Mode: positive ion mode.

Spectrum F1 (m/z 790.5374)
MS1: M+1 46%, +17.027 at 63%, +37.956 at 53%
{667.4747, 4%}
{184.0731, 100%} C5H15NO4P+
{146.9819, 5%}
{86.0965, 5%} C5H12N+
Call: Best ion formula, uncertain: C45H77NO8P+. RT = 456 s Energy setting: 30.

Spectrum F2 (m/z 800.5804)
{741.4463, 30%}
{618.4577, 9%}
{617.4540, 100%} C34H66O7P+
{595.4727, 12%} C35H66NO4P+•
{311.2568, 6%} C19H35O3+
{184.0732, 43%} C5H15NO4P+
{146.9816, 57%}
{86.0962, 24%} C5H12N+
Call: Ion formula C44H83NO9P+; adduct and structure open. (p = 0.91). RT = 456 s Energy setting: 30.

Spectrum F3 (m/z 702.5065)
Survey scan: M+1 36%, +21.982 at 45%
{686.1517, 8%}
{657.0696, 9%}
{532.4717, 9%} C34H62NO3+
{521.7759, 9%}
{184.0729, 100%} C5H15NO4P+
{101.9472, 8%}
{89.0600, 10%}
Call: Lipid: PC 30:2 (C38H72NO8P, [M+H]+). RT = 457 s Energy setting: 30.

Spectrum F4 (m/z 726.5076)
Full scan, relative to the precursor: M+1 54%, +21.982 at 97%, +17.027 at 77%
{557.4523, 100%}
{493.2893, 73%}
{420.2900, 62%}
{184.0726, 68%} C5H15NO4P+
{118.8926, 60%}
{112.0815, 72%}
{106.0372, 62%}
Call: Fragments are those of a phosphatidylcholine. Mass fits PC 32:4, C40H72NO8P, as [M+H]+. RT = 457 s Energy setting: 30.

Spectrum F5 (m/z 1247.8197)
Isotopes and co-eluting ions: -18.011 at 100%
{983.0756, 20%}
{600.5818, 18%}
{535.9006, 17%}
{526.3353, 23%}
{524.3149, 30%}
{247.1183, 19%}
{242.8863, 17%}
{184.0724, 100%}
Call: No annotation. RT = 458 s Energy setting: 30.

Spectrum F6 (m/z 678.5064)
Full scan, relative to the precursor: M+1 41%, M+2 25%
{184.0731, 100%} C5H15NO4P+
Call: Level 3: PC 28:0 | C36H72NO8P | [M+H]+. RT = 458 s Energy setting: 30.

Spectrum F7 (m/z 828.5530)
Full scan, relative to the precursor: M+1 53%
{184.0734, 100%} C5H15NO4P+
Call: Likely formula C48H78NO8P ([M+H]+, ion C48H79NO8P+). (p = 0.99). RT = 459 s Energy setting: 30.

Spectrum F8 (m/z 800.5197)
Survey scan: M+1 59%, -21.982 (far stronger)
{800.5229, 14%} precursor
{741.4470, 26%} C41H67NaO8P+ (loss of C3H9N)
{618.4585, 8%}
{617.4540, 100%}
{595.4738, 10%} C42H61NO+•
{311.2588, 4%}
{184.0730, 32%}
{146.9816, 51%} C2H5NaO4P+
{86.0962, 17%} C5H12N+
Call: Likely formula C44H76NO8P ([M+Na]+, ion C44H76NNaO8P+). (p = 0.92). RT = 459 s Energy setting: 30.

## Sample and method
Sample origin: Caenorhabditis elegans
MS platform: Thermo Orbitrap ID-X Tribrid
Study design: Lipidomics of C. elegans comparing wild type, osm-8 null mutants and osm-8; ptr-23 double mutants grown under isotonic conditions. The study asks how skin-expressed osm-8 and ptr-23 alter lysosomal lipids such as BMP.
Genotype: wild type
Method: positive mode lipidomics, C18
Time: day 1 adult
Medium: NGM plates with OP50, 51 mM NaCl
Material: whole worms (day 1 adults)
Study: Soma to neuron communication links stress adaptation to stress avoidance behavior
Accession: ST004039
